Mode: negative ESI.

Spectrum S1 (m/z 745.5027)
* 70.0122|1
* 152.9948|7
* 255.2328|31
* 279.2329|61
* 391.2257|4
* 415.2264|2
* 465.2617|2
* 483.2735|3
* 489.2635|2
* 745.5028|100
PG 16:0_18:2, C40H75O10P, [M-H]-; phosphatidylglycerol (or its isomer BMP) by its class-specific fragments. Retention time: 13.0 min. Collision energy 21.5.
Peak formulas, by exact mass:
- 152.9948: C3H6O5P-
- 255.2328: C16H31O2-
- 279.2329: C18H31O2-
- 391.2257: C19H36O6P-
- 483.2735: C22H44O9P-
- 745.5028: C40H74O10P- (precursor)

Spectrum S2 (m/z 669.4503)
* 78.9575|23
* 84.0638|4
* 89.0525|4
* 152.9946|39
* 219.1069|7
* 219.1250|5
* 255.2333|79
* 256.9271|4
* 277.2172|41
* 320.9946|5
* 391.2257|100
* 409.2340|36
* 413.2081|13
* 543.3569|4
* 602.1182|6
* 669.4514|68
Head-group and chain ions give phosphatidic acid: PA 16:0_18:3, C37H67O8P, [M-H]-. Double-bond positions are not determined. Retention time: 13.5 min. Collision energy 21.5.
Peak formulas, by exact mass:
- 255.2333: C16H31O2-
- 277.2172: C18H29O2-
- 391.2257: C19H36O6P-
- 669.4514: C37H66O8P- (precursor)

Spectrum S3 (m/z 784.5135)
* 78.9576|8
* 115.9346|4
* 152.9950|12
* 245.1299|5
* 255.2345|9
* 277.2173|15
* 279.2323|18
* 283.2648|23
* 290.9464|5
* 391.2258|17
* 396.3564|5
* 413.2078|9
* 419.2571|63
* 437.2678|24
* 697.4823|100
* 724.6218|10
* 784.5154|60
Lipid: PS 18:0_18:3 (C42H76NO10P, [M-H]-). Retention time: 13.5 min. Collision energy 21.5.
Peak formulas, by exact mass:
- 152.9950: C3H6O5P-
- 277.2173: C18H29O2-
- 279.2323: C18H31O2-
- 283.2648: C18H35O2-
- 391.2258: C19H36O6P-
- 419.2571: C21H40O6P-
- 437.2678: C21H42O7P-
- 697.4823: C39H70O8P- (C3H5NO2 lost)
- 784.5154: C42H75NO10P- (precursor)

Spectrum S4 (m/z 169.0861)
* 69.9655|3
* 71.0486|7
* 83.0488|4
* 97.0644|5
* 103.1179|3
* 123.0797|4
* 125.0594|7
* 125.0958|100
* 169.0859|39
Unknown. Retention time: 13.0 min. Collision energy 21.5.

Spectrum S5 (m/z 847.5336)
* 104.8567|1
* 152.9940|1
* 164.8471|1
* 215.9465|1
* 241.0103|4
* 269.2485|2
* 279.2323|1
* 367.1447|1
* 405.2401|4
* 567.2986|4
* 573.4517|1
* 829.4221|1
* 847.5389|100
PI 17:0_18:2, C44H81O13P, [M-H]-; phosphatidylinositol by its class-specific fragments. Retention time: 13.2 min. Collision energy 21.5.
Peak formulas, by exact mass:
- 269.2485: C17H33O2-
- 279.2323: C18H31O2-
- 405.2401: C20H38O6P-
- 573.4517: C36H61O5-
- 847.5389: C44H80O13P- (precursor)

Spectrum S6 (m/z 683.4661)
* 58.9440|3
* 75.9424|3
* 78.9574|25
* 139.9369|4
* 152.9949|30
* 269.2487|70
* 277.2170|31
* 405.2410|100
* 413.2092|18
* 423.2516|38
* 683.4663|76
Lipid: PA 17:0_18:3 (C38H69O8P, [M-H]-). Retention time: 13.5 min. Collision energy 21.5.
Peak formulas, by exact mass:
- 152.9949: C3H6O5P-
- 269.2487: C17H33O2-
- 277.2170: C18H29O2-
- 405.2410: C20H38O6P-
- 413.2092: C21H34O6P-
- 423.2516: C20H40O7P-
- 683.4663: C38H68O8P- (precursor)

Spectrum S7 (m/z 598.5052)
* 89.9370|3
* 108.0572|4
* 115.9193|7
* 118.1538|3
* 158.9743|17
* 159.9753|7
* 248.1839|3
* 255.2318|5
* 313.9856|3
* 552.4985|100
Composition C35H68NO6-; not identified further. (p = 1.00). Retention time: 13.3 min. Collision energy 21.5.
Peak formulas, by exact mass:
- 255.2318: C16H31O2-
- 552.4985: C34H66NO4- (CH2O2 lost)

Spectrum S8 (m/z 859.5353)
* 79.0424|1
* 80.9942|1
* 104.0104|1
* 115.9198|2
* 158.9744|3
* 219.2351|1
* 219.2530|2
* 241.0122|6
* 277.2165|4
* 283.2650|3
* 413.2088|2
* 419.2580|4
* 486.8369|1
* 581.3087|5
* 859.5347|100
phosphatidylinositol; PI 18:0_18:3; C45H81O13P; [M-H]-. Retention time: 13.3 min. Collision energy 21.5.
Peak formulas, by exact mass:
- 241.0122: C6H10O8P-
- 277.2165: C18H29O2-
- 283.2650: C18H35O2-
- 413.2088: C21H34O6P-
- 419.2580: C28H35O3-
- 581.3087: C27H50O11P-
- 859.5347: C45H80O13P- (precursor)

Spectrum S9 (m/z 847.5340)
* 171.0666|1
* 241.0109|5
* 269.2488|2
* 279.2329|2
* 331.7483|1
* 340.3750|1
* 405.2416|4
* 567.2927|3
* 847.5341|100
Head-group and chain ions give phosphatidylinositol: PI 17:0_18:2, C44H81O13P, [M-H]-. Double-bond positions are not determined. Retention time: 13.5 min. Collision energy 21.5.
Peak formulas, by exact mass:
- 171.0666: C8H11O4-
- 241.0109: C6H10O8P-
- 269.2488: C17H33O2-
- 279.2329: C18H31O2-
- 405.2416: C20H38O6P-
- 567.2927: C26H48O11P-
- 847.5341: C44H80O13P- (precursor)

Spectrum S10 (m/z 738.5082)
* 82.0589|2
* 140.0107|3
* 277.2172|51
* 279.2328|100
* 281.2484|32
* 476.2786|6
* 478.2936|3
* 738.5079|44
phosphatidylethanolamine; PE 18:2_18:2; C41H74NO8P; [M-H]-. Retention time: 13.3 min. Collision energy 21.5.
Peak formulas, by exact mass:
- 277.2172: C18H29O2-
- 279.2328: C18H31O2-
- 281.2484: C18H33O2-
- 476.2786: C23H43NO7P-
- 738.5079: C41H73NO8P- (precursor)

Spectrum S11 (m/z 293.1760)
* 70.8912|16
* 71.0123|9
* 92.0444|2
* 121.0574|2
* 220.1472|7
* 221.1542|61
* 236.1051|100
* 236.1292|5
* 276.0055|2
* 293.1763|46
Ion C17H25O4-, likely [M-H]- of C17H26O4; structure open. (p = 0.98). Retention time: 13.0 min. Collision energy 21.5.
Peak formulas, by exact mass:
- 221.1542: C14H21O2- (C3H4O2 lost)
- 236.1051: C13H16O4-•
- 293.1763: C17H25O4- (precursor)
Chance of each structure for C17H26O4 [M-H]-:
- CC(C)(C)C1=CC(O)(CCC(=O)O)C=C(C(C)(C)C)C1=O, p=0.37
- CCOC(=O)C1=CC(O)(C(C)(C)C)C(=O)C(C(C)(C)C)=C1, p=0.04
- (3,5-ditert-butyl-4-hydroxyphenyl) 3-hydroxypropanoate, CC(C)(C)c1cc(OC(=O)CCO)cc(C(C)(C)C)c1O, p=0.04
- not listed, p=0.55

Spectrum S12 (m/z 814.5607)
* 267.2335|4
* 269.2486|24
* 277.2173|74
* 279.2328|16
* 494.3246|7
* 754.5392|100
PC 17:0_18:3, C43H80NO8P, [M+HCOO]-; phosphatidylcholine by its class-specific fragments. Chain lengths come from the fragments; sn-positions and double-bond positions are open. Retention time: 13.6 min. Collision energy 21.5.
Peak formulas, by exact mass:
- 267.2335: C17H31O2-
- 269.2486: C17H33O2-
- 277.2173: C18H29O2-
- 279.2328: C18H31O2-
- 494.3246: C24H49NO7P-
- 754.5392: C42H77NO8P- (C2H4O2 lost)

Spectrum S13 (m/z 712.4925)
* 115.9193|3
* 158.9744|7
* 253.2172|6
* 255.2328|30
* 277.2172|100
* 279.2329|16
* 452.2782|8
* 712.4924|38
phosphatidylethanolamine; PE 16:0_18:3; C39H72NO8P; [M-H]-. Retention time: 13.3 min. Collision energy 21.5.
Peak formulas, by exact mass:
- 253.2172: C16H29O2-
- 255.2328: C16H31O2-
- 277.2172: C18H29O2-
- 279.2329: C18H31O2-
- 452.2782: C21H43NO7P-
- 712.4924: C39H71NO8P- (precursor)

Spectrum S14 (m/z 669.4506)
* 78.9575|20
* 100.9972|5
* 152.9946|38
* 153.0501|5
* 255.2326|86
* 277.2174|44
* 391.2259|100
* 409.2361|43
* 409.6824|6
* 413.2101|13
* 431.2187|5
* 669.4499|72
Level 3: PA 16:0_18:3 | C37H67O8P | [M-H]-. Retention time: 13.1 min. Collision energy 21.5.
Peak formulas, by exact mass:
- 255.2326: C16H31O2-
- 277.2174: C18H29O2-
- 391.2259: C19H36O6P-
- 409.2361: C19H38O7P-
- 413.2101: C21H34O6P-
- 669.4499: C37H66O8P- (precursor)

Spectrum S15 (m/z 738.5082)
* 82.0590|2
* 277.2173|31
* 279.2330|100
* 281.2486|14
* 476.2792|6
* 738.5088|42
[M-H]- of PE 18:2_18:2, C41H74NO8P (rule-based lipid annotation). Retention time: 13.5 min. Collision energy 21.5.
Peak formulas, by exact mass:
- 277.2173: C18H29O2-
- 279.2330: C18H31O2-
- 281.2486: C18H33O2-
- 476.2792: C23H43NO7P-
- 738.5088: C41H73NO8P- (precursor)

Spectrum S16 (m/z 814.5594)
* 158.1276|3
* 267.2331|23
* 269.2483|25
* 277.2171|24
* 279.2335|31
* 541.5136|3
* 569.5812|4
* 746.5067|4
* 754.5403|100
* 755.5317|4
[M+HCOO]- of PC 35:3, C43H80NO8P (rule-based lipid annotation). Sum composition; the individual chains are not resolved. Retention time: 13.2 min. Collision energy 21.5.
Peak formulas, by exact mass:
- 267.2331: C17H31O2-
- 269.2483: C17H33O2-
- 277.2171: C18H29O2-
- 279.2335: C18H31O2-
- 754.5403: C42H77NO8P- (C2H4O2 lost)

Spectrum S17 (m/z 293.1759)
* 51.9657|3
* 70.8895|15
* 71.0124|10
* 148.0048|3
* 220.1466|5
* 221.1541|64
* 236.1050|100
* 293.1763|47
Ion C17H25O4-, likely [M-H]- of C17H26O4; structure open. (p = 0.99). Retention time: 13.2 min. Collision energy 21.5.
Peak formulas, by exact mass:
- 221.1541: C14H21O2- (C3H4O2 lost)
- 236.1050: C13H16O4-•
- 293.1763: C17H25O4- (precursor)
Chance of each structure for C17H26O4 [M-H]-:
- CC(C)(C)C1=CC(O)(CCC(=O)O)C=C(C(C)(C)C)C1=O, p=0.37
- CCOC(=O)C1=CC(O)(C(C)(C)C)C(=O)C(C(C)(C)C)=C1, p=0.04
- (3,5-ditert-butyl-4-hydroxyphenyl) 3-hydroxypropanoate, CC(C)(C)c1cc(OC(=O)CCO)cc(C(C)(C)C)c1O, p=0.04
- not listed, p=0.55

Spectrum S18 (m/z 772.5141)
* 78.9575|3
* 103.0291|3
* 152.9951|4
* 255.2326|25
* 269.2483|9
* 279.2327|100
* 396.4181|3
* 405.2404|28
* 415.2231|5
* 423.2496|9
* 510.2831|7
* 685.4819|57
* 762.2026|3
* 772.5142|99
Fragments are those of a phosphatidylserine. Mass fits PS 17:0_18:2, C41H76NO10P, as [M-H]-. Retention time: 13.5 min. Collision energy 21.5.
Peak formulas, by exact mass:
- 152.9951: C3H6O5P-
- 255.2326: C16H31O2-
- 269.2483: C17H33O2-
- 279.2327: C18H31O2-
- 405.2404: C20H38O6P-
- 510.2831: C23H45NO9P-
- 685.4819: C38H70O8P- (C3H5NO2 lost)
- 772.5142: C41H75NO10P- (precursor)

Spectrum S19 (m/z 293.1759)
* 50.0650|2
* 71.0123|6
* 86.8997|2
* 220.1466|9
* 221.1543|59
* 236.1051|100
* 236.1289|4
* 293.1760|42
Composition C17H25O4-; not identified further. (p = 1.00). Retention time: 13.4 min. Collision energy 21.5.
Peak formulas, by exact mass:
- 221.1543: C14H21O2- (C3H4O2 lost)
- 236.1051: C13H16O4-•
- 293.1760: C17H25O4- (precursor)

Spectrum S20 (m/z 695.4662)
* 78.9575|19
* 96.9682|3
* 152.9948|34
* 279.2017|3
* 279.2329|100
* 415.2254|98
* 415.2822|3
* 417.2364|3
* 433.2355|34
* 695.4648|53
Head-group and chain ions give phosphatidic acid: PA 18:2_18:2, C39H69O8P, [M-H]-. Retention time: 13.5 min. Collision energy 21.5.
Peak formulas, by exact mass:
- 279.2329: C18H31O2-
- 415.2254: C21H36O6P-
- 433.2355: C21H38O7P-
- 695.4648: C39H68O8P- (precursor)

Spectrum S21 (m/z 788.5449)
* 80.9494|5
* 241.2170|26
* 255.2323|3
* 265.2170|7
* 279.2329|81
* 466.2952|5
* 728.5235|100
PC 15:0_18:2, C41H78NO8P, [M+HCOO]-; phosphatidylcholine by its class-specific fragments. Retention time: 13.0 min. Collision energy 21.5.
Peak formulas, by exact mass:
- 241.2170: C15H29O2-
- 265.2170: C17H29O2-
- 279.2329: C18H31O2-
- 728.5235: C40H75NO8P- (C2H4O2 lost)

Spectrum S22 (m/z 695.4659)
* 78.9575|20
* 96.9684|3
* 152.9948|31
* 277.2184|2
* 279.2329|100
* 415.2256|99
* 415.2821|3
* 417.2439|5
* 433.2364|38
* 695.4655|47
phosphatidic acid; PA 18:2_18:2; C39H69O8P; [M-H]-. Retention time: 13.2 min. Collision energy 21.5.
Peak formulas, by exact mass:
- 152.9948: C3H6O5P-
- 279.2329: C18H31O2-
- 415.2256: C21H36O6P-
- 433.2364: C21H38O7P-
- 695.4655: C39H68O8P- (precursor)

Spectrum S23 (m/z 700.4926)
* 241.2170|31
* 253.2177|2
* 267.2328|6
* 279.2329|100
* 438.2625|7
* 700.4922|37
phosphatidylethanolamine; PE 15:0_18:2; C38H72NO8P; [M-H]-. Retention time: 13.3 min. Collision energy 21.5.
Peak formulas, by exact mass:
- 241.2170: C15H29O2-
- 267.2328: C17H31O2-
- 279.2329: C18H31O2-
- 438.2625: C20H41NO7P-
- 700.4922: C38H71NO8P- (precursor)

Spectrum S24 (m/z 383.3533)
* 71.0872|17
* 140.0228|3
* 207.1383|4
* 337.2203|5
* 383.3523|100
Composition C24H47O3-; not identified further. (p = 0.91). Retention time: 13.2 min. Collision energy 21.5.
Peak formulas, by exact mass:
- 71.0872: C5H11-
- 383.3523: C24H47O3- (precursor)

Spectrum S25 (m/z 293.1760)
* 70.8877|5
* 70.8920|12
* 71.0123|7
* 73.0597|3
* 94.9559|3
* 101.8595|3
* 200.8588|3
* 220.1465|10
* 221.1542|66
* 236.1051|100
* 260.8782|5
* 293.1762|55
Ion C17H25O4-, likely [M-H]- of C17H26O4; structure open. (p = 0.99). Retention time: 13.5 min. Collision energy 21.5.
Peak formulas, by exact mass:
- 221.1542: C14H21O2- (C3H4O2 lost)
- 236.1051: C13H16O4-•
- 293.1762: C17H25O4- (precursor)
Chance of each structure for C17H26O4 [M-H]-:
- CC(C)(C)C1=CC(O)(CCC(=O)O)C=C(C(C)(C)C)C1=O, p=0.37
- CCOC(=O)C1=CC(O)(C(C)(C)C)C(=O)C(C(C)(C)C)=C1, p=0.04
- (3,5-ditert-butyl-4-hydroxyphenyl) 3-hydroxypropanoate, CC(C)(C)c1cc(OC(=O)CCO)cc(C(C)(C)C)c1O, p=0.04
- not listed, p=0.55

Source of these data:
Source: Solanum lycopersicum
Mass spectrometer: Thermo Q Exactive Plus Orbitrap
This injection: method: C30 reversed phase, negative mode; material: roots; treatment: hypoxia (48 h waterlogging); strain: Moneymaker; extract: isopropanol/chloroform/methanol lipid extraction; chromatography: Reversed phase; Thermo Accucore C30 (150 x 2.1mm,2.6um)
Study: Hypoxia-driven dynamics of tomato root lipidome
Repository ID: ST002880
